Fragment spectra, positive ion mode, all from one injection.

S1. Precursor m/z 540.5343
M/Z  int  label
88.076  58  C4H10NO+
102.091  48  C5H12NO+
256.262  999  C16H34NO+
274.272  59  C16H36NO2+
283.262  319  C18H35O2+
284.293  394  C18H38NO+
302.304  28
311.293  764  C20H39O2+
540.533  905  precursor
Interpretation: Ion formula C34H70NO3+; adduct and structure open. Estimated probability 0.99. Observed at 78.8 min.

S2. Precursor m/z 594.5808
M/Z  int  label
88.076  113  C4H10NO+
91.883  33
103.983  21
158.208  24
283.262  909  C18H35O2+
338.340  999  C22H44NO+
356.350  55  C22H46NO2+
463.362  24
540.970  26
594.579  685  precursor
Interpretation: Ion formula C38H76NO3+; adduct and structure open. Estimated probability 0.98. Observed at 79.8 min.

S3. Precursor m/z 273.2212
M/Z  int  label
95.086  138  C7H11+
109.101  68  C8H13+
121.065  85  C8H9O+
191.860  68
273.220  999  precursor
Interpretation: Ion formula C19H29O+; adduct and structure open. Estimated probability 0.98. Observed at 79.2 min.
Candidates for C19H28O [M+H]+, with the chance of each: 0.16 CC1CCC2CCC3=CC(=O)C=CC3(C)C2CCC1C; 0.06 1-[5-(cyclohexen-1-yl)-3-methylpentyl]-4-methoxybenzene, COc1ccc(CCC(C)CCC2=CCCCC2)cc1; 0.78 none of these

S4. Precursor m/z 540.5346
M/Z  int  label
85.993  48
88.076  88  C4H10NO+
91.884  44
256.262  999  C16H34NO+
274.273  74  C16H36NO2+
283.262  365  C18H35O2+
284.294  363  C18H38NO+
306.826  44
311.293  724  C20H39O2+
540.534  835  precursor
Interpretation: Ion formula C34H70NO3+; adduct and structure open. Estimated probability 0.99. Observed at 79.0 min.

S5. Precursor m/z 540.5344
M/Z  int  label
88.076  76  C4H10NO+
102.092  42  C5H12NO+
256.262  999  C16H34NO+
274.273  53  C16H36NO2+
283.262  333  C18H35O2+
284.293  490  C18H38NO+
302.303  40  C18H40NO2+
311.293  773  C20H39O2+
385.266  22
540.533  832  precursor
Interpretation: Ion formula C34H70NO3+; adduct and structure open. Estimated probability 0.99. Observed at 78.9 min.

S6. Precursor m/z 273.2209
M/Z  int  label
50.906  30
95.086  157  C7H11+
102.097  36
111.080  39  C7H11O+
121.065  125  C8H9O+
143.049  38
255.210  72  C19H27+
273.220  999  precursor
Interpretation: Ion formula C19H29O+; adduct and structure open. Estimated probability 0.96. Observed at 79.1 min.

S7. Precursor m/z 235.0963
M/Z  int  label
60.954  44
84.031  41
91.884  51
114.959  46
189.090  279  C12H13O2+
217.085  999  C13H13O3+
235.095  101  precursor
Interpretation: C13H15O4+; most likely C13H14O4 as [M+H]+. No structure assigned. Estimated probability 0.76. Observed at 79.2 min.

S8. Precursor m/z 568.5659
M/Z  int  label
88.076  70
102.091  69
256.263  43  C16H34NO+
283.262  451  C18H35O2+
284.293  984  C18H38NO+
302.303  54  C18H40NO2+
311.293  755  C20H39O2+
312.325  558  C20H42NO+
330.337  34
568.564  999  precursor
Interpretation: Ion formula C36H74NO3+; adduct and structure open. Class: Fatty Acyls. Estimated probability 0.99. Observed at 79.7 min.

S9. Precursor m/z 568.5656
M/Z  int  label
57.071  33
88.076  83
102.091  56
283.262  559  C18H35O2+
284.293  999  C18H38NO+
302.303  65  C18H40NO2+
311.293  810  C20H39O2+
312.324  679  C20H42NO+
330.336  53  C20H44NO2+
568.564  810  precursor
Interpretation: Ion formula C36H74NO3+; adduct and structure open. Estimated probability 0.99. Observed at 79.5 min.

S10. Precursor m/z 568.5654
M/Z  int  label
88.076  76
102.091  38
283.262  356  C18H35O2+
284.293  664  C18H38NO+
302.303  33  C18H40NO2+
311.292  519  C20H39O2+
312.325  516  C20H42NO+
330.337  30  C20H44NO2+
418.853  32
568.564  999  precursor
Interpretation: Ion formula C36H74NO3+; adduct and structure open. Class: Fatty Acyls. Estimated probability 0.99. Observed at 79.5 min.

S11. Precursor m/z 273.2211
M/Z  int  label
81.070  67  C6H9+
95.086  170  C7H11+
120.949  36
121.065  142  C8H9O+
165.127  141  C11H17O+
171.116  44  C13H15+
177.125  39
213.164  44  C16H21+
255.210  51  C19H27+
273.220  999  precursor
Interpretation: Ion formula C19H29O+; adduct and structure open. Estimated probability 1.00. Observed at 79.1 min.

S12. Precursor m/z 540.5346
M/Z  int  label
71.001  49
102.091  60  C5H12NO+
115.903  51
134.916  45
256.262  993  C16H34NO+
283.262  342  C18H35O2+
284.294  453  C18H38NO+
311.293  788  C20H39O2+
540.533  999  precursor
Interpretation: Ion formula C34H70NO3+; adduct and structure open. Estimated probability 0.99. Observed at 79.0 min.

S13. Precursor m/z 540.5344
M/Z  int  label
88.076  69  C4H10NO+
91.878  61
102.092  77  C5H12NO+
256.262  999  C16H34NO+
274.272  59  C16H36NO2+
283.262  402  C18H35O2+
284.294  418  C18H38NO+
311.293  916  C20H39O2+
346.654  55
540.533  978  precursor
Interpretation: Ion formula C34H70NO3+; adduct and structure open. Estimated probability 0.99. Observed at 79.0 min.

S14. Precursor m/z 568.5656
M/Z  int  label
57.071  29
88.076  83
102.091  54
283.262  510  C18H35O2+
284.293  999  C18H38NO+
302.304  58  C18H40NO2+
311.293  772  C20H39O2+
312.325  628  C20H42NO+
330.335  39
568.564  981  precursor
Interpretation: Ion formula C36H74NO3+; adduct and structure open. Class: Fatty Acyls. Estimated probability 0.99. Observed at 79.6 min.

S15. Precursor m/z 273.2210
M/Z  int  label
84.036  27
95.086  152  C7H11+
121.065  147  C8H9O+
133.101  31  C10H13+
142.965  30
165.127  36  C11H17O+
199.147  44  C15H19+
255.210  76  C19H27+
273.220  999  precursor
Interpretation: Ion formula C19H29O+; adduct and structure open. Estimated probability 1.00. Observed at 79.1 min.

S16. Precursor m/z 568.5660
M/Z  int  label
88.076  37
102.091  39
283.262  354  C18H35O2+
284.293  740  C18H38NO+
302.303  42  C18H40NO2+
311.293  578  C20H39O2+
312.325  438  C20H42NO+
330.336  26
339.324  17
568.564  999  precursor
Interpretation: Ion formula C36H74NO3+; adduct and structure open. Class: Fatty Acyls. Estimated probability 0.99. Observed at 79.6 min.

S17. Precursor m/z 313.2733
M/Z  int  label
57.034  320  C3H5O+
57.071  999  C4H9+
67.055  149  C5H7+
71.086  764  C5H11+
81.070  244  C6H9+
83.086  283  C6H11+
85.102  491  C6H13+
95.086  375  C7H11+
109.101  189  C8H13+
313.272  773  precursor
Interpretation: Ion formula C19H37O3+; adduct and structure open. Class: Glycerolipids. Estimated probability 1.00. Observed at 79.1 min.

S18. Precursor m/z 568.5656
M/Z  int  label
71.086  26
88.076  37
102.092  29
283.262  359  C18H35O2+
284.293  773  C18H38NO+
302.303  55  C18H40NO2+
311.293  626  C20H39O2+
312.324  438  C20H42NO+
330.336  23
568.564  999  precursor
Interpretation: Ion formula C36H74NO3+; adduct and structure open. Class: Fatty Acyls. Estimated probability 0.99. Observed at 79.7 min.

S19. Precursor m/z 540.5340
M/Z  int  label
71.086  27
88.076  70  C4H10NO+
102.091  60  C5H12NO+
256.262  999  C16H34NO+
274.274  74  C16H36NO2+
283.262  354  C18H35O2+
284.293  422  C18H38NO+
302.304  21
311.293  845  C20H39O2+
540.533  950  precursor
Interpretation: Ion formula C34H70NO3+; adduct and structure open. Estimated probability 0.99. Observed at 78.9 min.

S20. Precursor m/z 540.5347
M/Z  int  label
57.071  48  C4H9+
88.076  80  C4H10NO+
102.092  58  C5H12NO+
237.263  31
256.262  999  C16H34NO+
274.274  59  C16H36NO2+
283.262  369  C18H35O2+
284.293  413  C18H38NO+
311.293  774  C20H39O2+
540.533  903  precursor
Interpretation: Ion formula C34H70NO3+; adduct and structure open. Estimated probability 0.99. Observed at 78.9 min.

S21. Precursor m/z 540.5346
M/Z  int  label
70.066  22
88.076  77  C4H10NO+
102.091  50  C5H12NO+
256.262  999  C16H34NO+
274.272  65  C16H36NO2+
283.262  332  C18H35O2+
284.293  402  C18H38NO+
302.304  24
311.293  802  C20H39O2+
540.533  830  precursor
Interpretation: Ion formula C34H70NO3+; adduct and structure open. Estimated probability 0.99. Observed at 78.8 min.

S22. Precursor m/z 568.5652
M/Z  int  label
57.071  23
88.076  64
102.092  47
283.262  437  C18H35O2+
284.293  928  C18H38NO+
302.304  48  C18H40NO2+
311.293  759  C20H39O2+
312.325  569  C20H42NO+
330.334  35
568.564  999  precursor
Interpretation: Ion formula C36H74NO3+; adduct and structure open. Class: Fatty Acyls. Estimated probability 0.99. Observed at 79.6 min.

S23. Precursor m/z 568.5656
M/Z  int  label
57.071  30
88.076  84
102.091  82
283.262  575  C18H35O2+
284.293  999  C18H38NO+
302.303  56  C18H40NO2+
311.293  744  C20H39O2+
312.325  699  C20H42NO+
330.335  51  C20H44NO2+
568.564  766  precursor
Interpretation: Ion formula C36H74NO3+; adduct and structure open. Estimated probability 0.99. Observed at 79.5 min.

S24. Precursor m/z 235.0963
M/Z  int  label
65.996  45
117.883  48
189.091  448  C12H13O2+
217.085  999  C13H13O3+
222.790  55
235.095  124  precursor
Interpretation: C13H15O4+; most likely C13H14O4 as [M+H]+. No structure assigned. Estimated probability 0.84. Observed at 79.1 min.
Candidates for C13H14O4 [M+H]+, with the chance of each: 0.15 Clearanol C, C=C1OC(=O)c2c(O)cc(OC)c(C)c2C1C; 0.85 none of these

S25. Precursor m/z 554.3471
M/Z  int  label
192.137  235  C12H18NO+
241.143  122  C13H21O4+
248.200  999  C16H26NO+
272.200  149  C18H26NO+
274.215  234  C18H28NO+
307.153  95  C17H23O5+
318.205  722  C19H28NO3+
508.340  794  C32H46NO4+
536.335  583  C33H46NO5+
554.348  410  precursor
Interpretation: Ion formula probably C33H48NO6+. Estimated probability 0.61. Observed at 79.0 min.

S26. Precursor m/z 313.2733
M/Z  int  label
57.034  261  C3H5O+
57.071  989  C4H9+
69.071  146  C5H9+
71.086  808  C5H11+
81.070  246  C6H9+
83.086  256  C6H11+
85.102  447  C6H13+
95.086  415  C7H11+
109.101  241  C8H13+
313.272  999  precursor
Interpretation: Ion formula C19H37O3+; adduct and structure open. Class: Glycerolipids. Estimated probability 1.00. Observed at 79.1 min.

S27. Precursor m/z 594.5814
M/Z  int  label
88.076  125  C4H10NO+
91.877  42
122.101  32
173.900  36
187.817  32
224.987  35
283.262  857  C18H35O2+
338.340  999  C22H44NO+
356.351  51  C22H46NO2+
594.579  768  precursor
Interpretation: Ion formula C38H76NO3+; adduct and structure open. Estimated probability 0.98. Observed at 79.8 min.

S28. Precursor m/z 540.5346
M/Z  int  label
88.076  58  C4H10NO+
204.924  64
223.985  57
256.262  999  C16H34NO+
260.224  58
274.273  66  C16H36NO2+
283.261  407  C18H35O2+
284.293  532  C18H38NO+
311.293  763  C20H39O2+
540.534  999  precursor
Interpretation: Ion formula C34H70NO3+; adduct and structure open. Estimated probability 0.99. Observed at 79.0 min.

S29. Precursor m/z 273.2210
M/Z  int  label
90.957  31
95.086  200  C7H11+
97.101  34  C7H13+
121.065  149  C8H9O+
165.127  88  C11H17O+
245.226  43  C18H29+
255.209  77  C19H27+
273.220  999  precursor
Interpretation: Ion formula C19H29O+; adduct and structure open. Estimated probability 1.00. Observed at 79.1 min.

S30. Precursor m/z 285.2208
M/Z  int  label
83.086  43  C6H11+
98.076  53
123.116  111  C9H15+
145.100  85  C11H13+
147.080  60  C10H11O+
197.131  97  C15H17+
243.173  104  C17H23O+
285.220  999  precursor
Interpretation: Ion formula C20H29O+; adduct and structure open. Estimated probability 1.00. Observed at 79.2 min.

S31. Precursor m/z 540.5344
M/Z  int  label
57.071  25
88.076  75  C4H10NO+
102.091  57  C5H12NO+
256.262  999  C16H34NO+
274.273  66  C16H36NO2+
283.262  356  C18H35O2+
284.294  398  C18H38NO+
302.304  23
311.293  788  C20H39O2+
540.533  974  precursor
Interpretation: Ion formula C34H70NO3+; adduct and structure open. Estimated probability 0.99. Observed at 78.8 min.

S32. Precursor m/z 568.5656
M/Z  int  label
57.071  24
88.076  65
102.091  55
283.262  438  C18H35O2+
284.293  897  C18H38NO+
302.304  54  C18H40NO2+
311.293  717  C20H39O2+
312.325  529  C20H42NO+
330.336  27
568.564  999  precursor
Interpretation: Ion formula C36H74NO3+; adduct and structure open. Class: Fatty Acyls. Estimated probability 0.99. Observed at 79.6 min.

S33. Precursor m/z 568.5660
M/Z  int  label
57.071  29
88.076  70
102.091  34
283.262  423  C18H35O2+
284.293  908  C18H38NO+
302.304  53  C18H40NO2+
311.293  700  C20H39O2+
312.325  522  C20H42NO+
330.335  50  C20H44NO2+
568.564  999  precursor
Interpretation: Ion formula C36H74NO3+; adduct and structure open. Class: Fatty Acyls. Estimated probability 0.99. Observed at 79.7 min.

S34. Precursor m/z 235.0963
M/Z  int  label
61.031  48
132.138  70
189.090  468  C12H13O2+
199.074  61  C13H11O2+
217.085  999  C13H13O3+
235.094  113  precursor
Interpretation: C13H15O4+; most likely C13H14O4 as [M+H]+. No structure assigned. Estimated probability 0.95. Observed at 79.7 min.

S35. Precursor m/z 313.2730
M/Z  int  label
57.034  321  C3H5O+
57.071  970  C4H9+
69.071  207  C5H9+
71.086  785  C5H11+
81.070  312  C6H9+
83.086  313  C6H11+
85.102  565  C6H13+
95.086  493  C7H11+
109.101  211  C8H13+
313.273  999  precursor
Interpretation: Ion formula C19H37O3+; adduct and structure open. Estimated probability 1.00. Observed at 79.0 min.

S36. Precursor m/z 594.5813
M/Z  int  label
71.101  20
88.076  140  C4H10NO+
91.883  22
102.092  53  C5H12NO+
230.750  20
283.262  895  C18H35O2+
338.340  999  C22H44NO+
356.350  57  C22H46NO2+
594.579  682  precursor
Interpretation: Ion formula C38H76NO3+; adduct and structure open. Estimated probability 0.98. Observed at 79.7 min.

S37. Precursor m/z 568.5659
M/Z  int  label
70.066  29
88.076  72
102.092  48
283.262  449  C18H35O2+
284.294  999  C18H38NO+
302.305  58  C18H40NO2+
311.293  734  C20H39O2+
312.325  596  C20H42NO+
330.335  44  C20H44NO2+
568.564  887  precursor
Interpretation: Ion formula C36H74NO3+; adduct and structure open. Class: Fatty Acyls. Estimated probability 0.99. Observed at 79.7 min.

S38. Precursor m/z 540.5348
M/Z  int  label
57.071  42  C4H9+
88.076  82  C4H10NO+
102.091  59  C5H12NO+
256.262  999  C16H34NO+
274.273  73  C16H36NO2+
283.262  333  C18H35O2+
284.294  399  C18H38NO+
302.305  24
311.293  796  C20H39O2+
540.533  828  precursor
Interpretation: Ion formula C34H70NO3+; adduct and structure open. Estimated probability 0.99. Observed at 78.9 min.

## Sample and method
Organism or sample type: Streptomyces coelicolor
MS platform: Diones UltiMate 3000
Preparation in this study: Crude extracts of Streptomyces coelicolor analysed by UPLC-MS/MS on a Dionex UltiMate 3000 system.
Data set: Streptomyces data August 2019
